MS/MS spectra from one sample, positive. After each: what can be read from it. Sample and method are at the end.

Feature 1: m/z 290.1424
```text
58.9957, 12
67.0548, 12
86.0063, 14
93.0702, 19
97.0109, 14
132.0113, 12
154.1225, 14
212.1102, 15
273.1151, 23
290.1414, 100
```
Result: Likely formula C13H23NO4S ([M+H]+, ion C13H24NO4S+). Likely class: Carboxylic acids and derivatives. Retention 146 s.
Candidates for C13H23NO4S [M+H]+, with the chance of each: 0.19 COC(=O)CCCCCCCC1NC(C(=O)O)CS1 (in silico); 0.81 none of these
Peaks: 58.9957 C2H3S+; 67.0548 C5H7+; 86.0063 C3H4NS+; 93.0702 C7H9+; 97.0109 C5H5S+; 132.0113 C4H6NO2S+; 154.1225 C9H16NO+; 212.1102 C11H18NOS+ (loss of C2H6O3); 273.1151 C13H21O4S+ (loss of NH3); 290.1414 precursor

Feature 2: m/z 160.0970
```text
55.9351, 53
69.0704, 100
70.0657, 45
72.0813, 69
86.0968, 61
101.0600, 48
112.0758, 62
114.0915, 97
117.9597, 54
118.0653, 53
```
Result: Composition C7H14NO3+; not identified further. Retention 148 s.
Peaks: 69.0704 C5H9+ (loss of C2H5NO3); 70.0657 C4H8N+ (loss of C3H6O3); 72.0813 C4H10N+ (loss of C3H4O3); 86.0968 C5H12N+ (loss of C2H2O3); 101.0600 C5H9O2+ (loss of C2H5NO); 112.0758 C6H10NO+ (loss of CH4O2); 114.0915 C6H12NO+ (loss of CH2O2)

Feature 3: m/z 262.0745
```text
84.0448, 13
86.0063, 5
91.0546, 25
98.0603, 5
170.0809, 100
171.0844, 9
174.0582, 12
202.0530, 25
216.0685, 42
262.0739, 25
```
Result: Composition C10H16NO5S+; not identified further. Likely class: Carboxylic acids and derivatives. Retention 148 s.
Candidates for C10H17NO6S [M+H-H2O]+, with the chance of each: 0.06 O=C(O)CCCC(NC(CCS)C(=O)O)C(=O)O; 0.04 CSCCC(NC(CCC(=O)O)C(=O)O)C(=O)O; 0.90 none of these
Peaks: 84.0448 C4H6NO+; 86.0063 C3H4NS+; 91.0546 C7H7+; 98.0603 C5H8NO+; 170.0809 C8H12NO3+ (loss of C2H4O2S); 174.0582 C7H12NO2S+ (loss of C3H4O3); 202.0530 C8H12NO3S+ (loss of C2H4O2); 216.0685 C9H14NO3S+ (loss of CH2O2); 262.0739 precursor

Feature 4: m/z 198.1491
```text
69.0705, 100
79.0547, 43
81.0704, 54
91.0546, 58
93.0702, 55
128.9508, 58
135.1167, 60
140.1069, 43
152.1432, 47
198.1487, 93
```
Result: Composition C11H20NO2+; not identified further. Retention 150 s.
Peaks: 69.0705 C5H9+; 79.0547 C6H7+; 81.0704 C6H9+; 91.0546 C7H7+; 93.0702 C7H9+; 135.1167 C10H15+ (loss of CH5NO2); 140.1069 C8H14NO+ (loss of C3H6O); 152.1432 C10H18N+ (loss of CH2O2); 198.1487 precursor

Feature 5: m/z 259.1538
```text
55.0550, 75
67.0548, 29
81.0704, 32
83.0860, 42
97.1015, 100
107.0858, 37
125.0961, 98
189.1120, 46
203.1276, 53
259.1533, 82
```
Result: Likely formula C13H22O5 ([M+H]+, ion C13H23O5+). Retention 151 s.
Candidates for C13H22O5 [M+H]+, with the chance of each: 0.05 COC(=O)CCCCCCCC(=O)OCC1CO1 (in silico); 0.04 9-[(3-methyloxiran-2-yl)methoxy]-9-oxononanoic acid, CC1OC1COC(=O)CCCCCCCC(=O)O; 0.03 10-(oxiran-2-ylmethoxy)-10-oxodecanoic acid, O=C(O)CCCCCCCCC(=O)OCC1CO1; 0.88 none of these
Peaks: 55.0550 C4H7+; 67.0548 C5H7+; 81.0704 C6H9+; 83.0860 C6H11+; 97.1015 C7H13+; 107.0858 C8H11+; 125.0961 C8H13O+; 189.1120 C9H17O4+ (loss of C4H6O); 203.1276 C10H19O4+ (loss of C3H4O); 259.1533 precursor

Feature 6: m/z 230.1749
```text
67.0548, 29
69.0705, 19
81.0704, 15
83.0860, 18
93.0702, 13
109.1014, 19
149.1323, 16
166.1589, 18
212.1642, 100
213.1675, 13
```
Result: Likely formula C12H23NO3 ([M+H]+, ion C12H24NO3+). Retention 153 s.
Peaks: 67.0548 C5H7+; 69.0705 C5H9+; 81.0704 C6H9+; 83.0860 C6H11+; 93.0702 C7H9+; 109.1014 C8H13+; 149.1323 C11H17+ (loss of CH7NO3); 166.1589 C11H20N+ (loss of CH2O2 + H2O); 212.1642 C12H22NO2+ (loss of H2O)

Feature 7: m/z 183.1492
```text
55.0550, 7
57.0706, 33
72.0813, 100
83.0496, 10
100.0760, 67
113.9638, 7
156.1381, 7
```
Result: Composition C10H19N2O+; not identified further. Retention 153 s.
Peaks: 55.0550 C4H7+; 57.0706 C4H9+; 72.0813 C4H10N+; 83.0496 C5H7O+; 100.0760 C5H10NO+ (loss of C5H9N); 156.1381 C9H18NO+ (loss of HCN)

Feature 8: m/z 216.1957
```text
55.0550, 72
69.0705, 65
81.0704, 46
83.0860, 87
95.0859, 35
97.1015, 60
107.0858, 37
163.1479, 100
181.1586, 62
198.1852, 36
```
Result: Composition C12H26NO2+; not identified further. Likely class: Fatty Acyls. Retention 154 s.
Peaks: 55.0550 C4H7+; 69.0705 C5H9+; 81.0704 C6H9+; 83.0860 C6H11+; 95.0859 C7H11+; 97.1015 C7H13+; 107.0858 C8H11+; 163.1479 C12H19+ (loss of 2 H2O + NH3); 181.1586 C12H21O+ (loss of H2O + NH3); 198.1852 C12H24NO+ (loss of H2O)

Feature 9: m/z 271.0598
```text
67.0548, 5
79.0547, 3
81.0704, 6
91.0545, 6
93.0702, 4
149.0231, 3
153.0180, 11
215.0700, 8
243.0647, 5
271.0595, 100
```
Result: Composition C15H11O5+; not identified further. Retention 155 s.
Peaks: 91.0545 C7H7+; 149.0231 C8H5O3+; 153.0180 C7H5O4+; 215.0700 C13H11O3+ (loss of C2O2); 243.0647 C14H11O4+ (loss of CO); 271.0595 precursor

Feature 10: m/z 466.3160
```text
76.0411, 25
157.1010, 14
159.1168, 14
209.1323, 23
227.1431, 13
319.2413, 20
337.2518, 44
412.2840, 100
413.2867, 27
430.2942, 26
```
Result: Putatively glycocholic acid (C26H43NO6, [M+H]+): C(CC(C)C1CCC2C3C(O)CC4CC(O)CCC4(C)C3CC(O)C12C)C(O)=NCC(=O)O. Compound class: Lipids and lipid-like molecules / Steroids and steroid derivatives. Retention 156 s.
Peaks: 157.1010 C12H13+; 159.1168 C12H15+; 209.1323 C16H17+; 227.1431 C16H19O+; 319.2413 C24H31+; 337.2518 C24H33O+; 412.2840 C26H38NO3+ (loss of 3 H2O); 430.2942 C26H40NO4+ (loss of 2 H2O)

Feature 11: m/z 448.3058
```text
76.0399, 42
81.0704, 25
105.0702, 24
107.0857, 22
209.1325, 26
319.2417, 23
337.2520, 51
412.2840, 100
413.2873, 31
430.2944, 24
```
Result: Putatively glycocholic acid (C26H43NO6, [M+H-H2O]+): CC(CCC(O)=NCC(=O)O)C1CCC2C3C(O)CC4CC(O)CCC4(C)C3CC(O)C12C. Belongs to Lipids and lipid-like molecules / Steroids and steroid derivatives. Retention 157 s.
Peaks: 76.0399 C2H6NO2+; 81.0704 C6H9+; 105.0702 C8H9+; 107.0857 C8H11+; 209.1325 C16H17+; 319.2417 C24H31+; 337.2520 C24H33O+; 412.2840 C26H38NO3+ (loss of 2 H2O); 430.2944 C26H40NO4+ (loss of H2O)

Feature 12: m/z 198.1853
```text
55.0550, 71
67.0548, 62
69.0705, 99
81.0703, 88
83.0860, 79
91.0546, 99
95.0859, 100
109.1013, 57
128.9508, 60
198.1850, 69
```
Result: Composition C12H24NO+; not identified further. Possibly an in-source product of scan 8. Retention 157 s.
Peaks: 55.0550 C4H7+; 67.0548 C5H7+; 69.0705 C5H9+; 81.0703 C6H9+; 83.0860 C6H11+; 91.0546 C7H7+; 95.0859 C7H11+; 109.1013 C8H13+ (loss of C4H11NO); 198.1850 precursor

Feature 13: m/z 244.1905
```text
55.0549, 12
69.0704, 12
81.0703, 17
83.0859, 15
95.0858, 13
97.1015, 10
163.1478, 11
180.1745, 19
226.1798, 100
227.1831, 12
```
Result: Likely formula C13H25NO3 ([M+H]+, ion C13H26NO3+). Retention 158 s.
Candidates for C13H25NO3 [M+H]+, with the chance of each: 0.21 13-amino-13-oxotridecanoic acid, NC(=O)CCCCCCCCCCCC(=O)O (in silico); 0.79 none of these
Peaks: 55.0549 C4H7+; 69.0704 C5H9+; 81.0703 C6H9+; 83.0859 C6H11+; 95.0858 C7H11+; 97.1015 C7H13+; 163.1478 C12H19+ (loss of CH7NO3); 180.1745 C12H22N+ (loss of CH2O2 + H2O); 226.1798 C13H24NO2+ (loss of H2O)

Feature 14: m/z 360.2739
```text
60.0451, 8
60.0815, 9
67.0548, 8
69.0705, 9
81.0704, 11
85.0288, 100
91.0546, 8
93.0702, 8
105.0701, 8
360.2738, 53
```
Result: acylcarnitine; CAR 12:0;O; C19H37NO5; [M+H]+. Retention 158 s.
Peaks: 60.0451 C2H6NO+; 60.0815 C3H10N+; 67.0548 C5H7+; 69.0705 C5H9+; 81.0704 C6H9+; 85.0288 C4H5O2+; 91.0546 C7H7+; 93.0702 C7H9+; 105.0701 C8H9+; 360.2738 precursor

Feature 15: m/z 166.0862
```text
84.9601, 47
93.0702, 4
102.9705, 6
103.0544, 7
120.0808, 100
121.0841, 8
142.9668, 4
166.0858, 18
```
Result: Likely formula C9H11NO2 ([M+H]+, ion C9H12NO2+). Retention 159 s.
Candidates for C9H11NO2 [M+H]+, with the chance of each: 0.49 Phenylalanine, NC(Cc1ccccc1)C(=O)O; 0.51 none of these
Peaks: 93.0702 C7H9+ (loss of C2H3NO2); 103.0544 C8H7+ (loss of CH5NO2); 120.0808 C8H10N+ (loss of CH2O2); 166.0858 precursor

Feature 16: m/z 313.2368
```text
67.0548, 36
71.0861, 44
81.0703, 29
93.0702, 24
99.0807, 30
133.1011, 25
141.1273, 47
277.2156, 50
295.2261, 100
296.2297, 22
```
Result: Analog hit: FA 18:2;O | [M+H]+ | delta +15.9949 | +O. Likely C18H32O4, observed as [M+H]+. The link is tentative. Retention 162 s.
Peaks: 67.0548 C5H7+; 71.0861 C5H11+; 81.0703 C6H9+; 93.0702 C7H9+; 99.0807 C6H11O+; 133.1011 C10H13+; 277.2156 C18H29O2+ (loss of 2 H2O); 295.2261 C18H31O3+ (loss of H2O)

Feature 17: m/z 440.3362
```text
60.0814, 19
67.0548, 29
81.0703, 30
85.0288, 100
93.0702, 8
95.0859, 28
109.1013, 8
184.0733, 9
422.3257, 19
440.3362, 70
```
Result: [M+H]+ of CAR 18:2;O, C25H45NO5 (rule-based lipid annotation). Retention 163 s.
Peaks: 60.0814 C3H10N+; 67.0548 C5H7+; 81.0703 C6H9+; 85.0288 C4H5O2+; 93.0702 C7H9+; 95.0859 C7H11+; 109.1013 C8H13+; 422.3257 C25H44NO4+ (loss of H2O); 440.3362 precursor

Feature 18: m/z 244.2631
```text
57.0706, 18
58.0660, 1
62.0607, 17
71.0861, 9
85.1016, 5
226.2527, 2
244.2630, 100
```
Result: Likely formula C15H33NO ([M+H]+, ion C15H34NO+). Retention 164 s.
Candidates for C15H33NO [M+H]+, with the chance of each: 0.16 2-(tridecan-2-ylamino)ethanol, CCCCCCCCCCCC(C)NCCO; 0.84 none of these
Peaks: 57.0706 C4H9+; 58.0660 C3H8N+; 62.0607 C2H8NO+; 71.0861 C5H11+; 85.1016 C6H13+; 226.2527 C15H32N+ (loss of H2O); 244.2630 precursor

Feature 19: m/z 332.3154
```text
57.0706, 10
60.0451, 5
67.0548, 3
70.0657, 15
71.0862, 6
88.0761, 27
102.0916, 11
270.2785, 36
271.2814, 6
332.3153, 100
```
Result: Tentative composition C19H42NO3+. Retention 165 s.
Peaks: 57.0706 C4H9+; 67.0548 C5H7+; 71.0862 C5H11+; 270.2785 C17H36NO+ (loss of C2H6O2); 332.3153 precursor

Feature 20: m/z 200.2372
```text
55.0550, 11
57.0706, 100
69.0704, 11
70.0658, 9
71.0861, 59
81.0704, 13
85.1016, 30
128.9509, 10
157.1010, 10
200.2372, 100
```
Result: Composition C13H30N+; not identified further. Retention 165 s.
Peaks: 55.0550 C4H7+; 57.0706 C4H9+; 69.0704 C5H9+; 71.0861 C5H11+; 85.1016 C6H13+; 200.2372 precursor

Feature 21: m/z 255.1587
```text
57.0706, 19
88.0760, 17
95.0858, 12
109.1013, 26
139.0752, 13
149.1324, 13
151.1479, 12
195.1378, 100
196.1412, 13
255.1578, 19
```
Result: Composition C14H23O4+; not identified further. Retention 165 s.
Peaks: 57.0706 C4H9+; 95.0858 C7H11+; 109.1013 C8H13+; 139.0752 C8H11O2+; 149.1324 C11H17+; 151.1479 C11H19+; 195.1378 C12H19O2+ (loss of C2H4O2); 255.1578 precursor

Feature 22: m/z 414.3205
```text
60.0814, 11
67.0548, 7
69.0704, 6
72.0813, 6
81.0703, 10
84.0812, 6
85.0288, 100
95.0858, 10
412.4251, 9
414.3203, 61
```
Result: Fragments are those of a acylcarnitine. Mass fits CAR 16:1;O, C23H43NO5, as [M+H]+. Retention 167 s.
Peaks: 60.0814 C3H10N+; 67.0548 C5H7+; 69.0704 C5H9+; 72.0813 C4H10N+; 81.0703 C6H9+; 84.0812 C5H10N+; 85.0288 C4H5O2+; 95.0858 C7H11+; 414.3203 precursor

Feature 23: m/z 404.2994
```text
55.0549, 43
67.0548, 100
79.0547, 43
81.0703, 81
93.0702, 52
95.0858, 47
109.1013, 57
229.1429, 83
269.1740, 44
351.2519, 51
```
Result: Likely formula C21H38O6 ([M+NH4]+, ion C21H42NO6+). Retention 167 s.
Peaks: 55.0549 C4H7+; 67.0548 C5H7+; 79.0547 C6H7+; 81.0703 C6H9+; 93.0702 C7H9+; 95.0858 C7H11+; 109.1013 C8H13+; 229.1429 C12H21O4+

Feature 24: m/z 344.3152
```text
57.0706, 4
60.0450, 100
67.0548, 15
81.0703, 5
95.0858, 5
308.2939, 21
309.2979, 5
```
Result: Likely formula C20H41NO3 ([M+H]+, ion C20H42NO3+). Retention 167 s.
Peaks: 57.0706 C4H9+; 60.0450 C2H6NO+; 67.0548 C5H7+; 81.0703 C6H9+; 95.0858 C7H11+

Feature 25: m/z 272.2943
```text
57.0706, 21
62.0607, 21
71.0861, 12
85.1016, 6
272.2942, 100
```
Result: Composition C17H38NO+; not identified further. Retention 169 s.
Peaks: 57.0706 C4H9+; 62.0607 C2H8NO+; 71.0861 C5H11+; 85.1016 C6H13+; 272.2942 precursor

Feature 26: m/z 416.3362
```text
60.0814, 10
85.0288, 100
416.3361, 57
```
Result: Lipid: CAR 16:0;O (C23H45NO5, [M+H]+). Retention 169 s.
Peaks: 60.0814 C3H10N+; 85.0288 C4H5O2+; 416.3361 precursor

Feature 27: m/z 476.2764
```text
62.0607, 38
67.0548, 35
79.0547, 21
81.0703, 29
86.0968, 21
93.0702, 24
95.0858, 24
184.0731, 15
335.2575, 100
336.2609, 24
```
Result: Composition C23H43NO7P+; not identified further. Likely class: Glycerophospholipids. Retention 170 s.
Peaks: 62.0607 C2H8NO+; 67.0548 C5H7+; 79.0547 C6H7+; 81.0703 C6H9+; 86.0968 C5H12N+; 93.0702 C7H9+; 95.0858 C7H11+; 184.0731 C5H15NO4P+; 335.2575 C21H35O3+

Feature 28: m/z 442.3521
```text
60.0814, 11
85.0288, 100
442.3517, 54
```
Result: Level 3: CAR 18:1;O | C25H47NO5 | [M+H]+. Retention 172 s.
Peaks: 60.0814 C3H10N+; 85.0288 C4H5O2+; 442.3517 precursor

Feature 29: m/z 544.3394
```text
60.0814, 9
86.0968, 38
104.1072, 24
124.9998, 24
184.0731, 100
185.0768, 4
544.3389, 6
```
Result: Level 3: LPC 20:4 | C28H50NO7P | [M+H]+. The chain is known only by its carbons and double bonds. Retention 173 s.
Peaks: 60.0814 C3H10N+; 86.0968 C5H12N+; 104.1072 C5H14NO+; 124.9998 C2H6O4P+; 184.0731 C5H15NO4P+; 544.3389 precursor

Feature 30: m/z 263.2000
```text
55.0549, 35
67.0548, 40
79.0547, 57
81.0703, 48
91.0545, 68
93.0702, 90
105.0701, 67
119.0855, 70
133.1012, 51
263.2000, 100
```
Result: Composition C17H27O2+; not identified further. Retention 173 s.
Peaks: 55.0549 C4H7+; 67.0548 C5H7+; 79.0547 C6H7+; 81.0703 C6H9+; 91.0545 C7H7+; 93.0702 C7H9+; 105.0701 C8H9+; 119.0855 C9H11+; 133.1012 C10H13+; 263.2000 precursor

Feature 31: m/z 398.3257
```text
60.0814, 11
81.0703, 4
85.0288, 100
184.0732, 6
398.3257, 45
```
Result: Lipid: CAR 16:1 (C23H43NO4, [M+H]+). Retention 173 s.
Peaks: 60.0814 C3H10N+; 81.0703 C6H9+; 85.0288 C4H5O2+; 398.3257 precursor

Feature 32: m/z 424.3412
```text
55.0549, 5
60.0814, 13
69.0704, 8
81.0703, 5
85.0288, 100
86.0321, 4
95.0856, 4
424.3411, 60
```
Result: Composition C25H46NO4+; not identified further. Retention 175 s.
Peaks: 55.0549 C4H7+; 60.0814 C3H10N+; 69.0704 C5H9+; 81.0703 C6H9+; 85.0288 C4H5O2+; 95.0856 C7H11+; 424.3411 precursor

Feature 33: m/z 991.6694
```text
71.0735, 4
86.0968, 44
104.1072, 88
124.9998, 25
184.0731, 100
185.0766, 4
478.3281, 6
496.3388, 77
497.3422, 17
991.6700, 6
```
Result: Composition C48H101N2O14P2+; not identified further. Likely class: Glycerophospholipids. Retention 175 s.
Peaks: 86.0968 C5H12N+; 104.1072 C5H14NO+; 124.9998 C2H6O4P+; 184.0731 C5H15NO4P+; 478.3281 C24H49NO6P+; 991.6700 precursor

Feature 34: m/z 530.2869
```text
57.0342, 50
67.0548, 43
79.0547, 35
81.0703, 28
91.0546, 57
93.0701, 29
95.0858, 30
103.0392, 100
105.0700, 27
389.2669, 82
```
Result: Composition C26H45NO8P+; not identified further. Likely class: Glycerophospholipids. Retention 176 s.
Peaks: 57.0342 C3H5O+; 67.0548 C5H7+; 79.0547 C6H7+; 81.0703 C6H9+; 91.0546 C7H7+; 93.0701 C7H9+; 95.0858 C7H11+; 103.0392 C4H7O3+; 105.0700 C8H9+

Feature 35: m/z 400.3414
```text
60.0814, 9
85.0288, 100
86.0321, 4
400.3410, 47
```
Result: Composition C23H46NO4+; not identified further. Likely class: Fatty Acyls. Retention 176 s.
Peaks: 60.0814 C3H10N+; 85.0288 C4H5O2+; 400.3410 precursor

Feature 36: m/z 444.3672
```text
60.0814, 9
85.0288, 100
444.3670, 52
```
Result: Fragments are those of a acylcarnitine. Mass fits CAR 18:0;O, C25H49NO5, as [M+H]+. Retention 176 s.
Peaks: 60.0814 C3H10N+; 85.0288 C4H5O2+; 444.3670 precursor

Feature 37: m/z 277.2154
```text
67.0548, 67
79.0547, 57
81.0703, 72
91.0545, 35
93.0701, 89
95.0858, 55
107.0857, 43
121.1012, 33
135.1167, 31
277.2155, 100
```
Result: Composition C18H29O2+; not identified further. Retention 176 s.
Peaks: 67.0548 C5H7+; 79.0547 C6H7+; 81.0703 C6H9+; 91.0545 C7H7+; 93.0701 C7H9+; 95.0858 C7H11+; 107.0857 C8H11+; 121.1012 C9H13+; 135.1167 C10H15+; 277.2155 precursor

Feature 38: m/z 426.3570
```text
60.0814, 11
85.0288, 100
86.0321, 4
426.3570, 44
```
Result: Composition C25H48NO4+; not identified further. Likely class: Fatty Acyls. Retention 178 s.
Peaks: 60.0814 C3H10N+; 85.0288 C4H5O2+; 426.3570 precursor

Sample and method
Species: Mus musculus
Instrument: Q Exactive Plus
Preparation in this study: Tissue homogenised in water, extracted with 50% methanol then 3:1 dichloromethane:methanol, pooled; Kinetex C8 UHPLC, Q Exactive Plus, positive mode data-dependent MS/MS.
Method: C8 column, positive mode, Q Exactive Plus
Time: 17 days after infection
Treatment: infected, benznidazole
Health: acute Chagas disease
Material: oesophagus
Strain: C3H/HeJ
Data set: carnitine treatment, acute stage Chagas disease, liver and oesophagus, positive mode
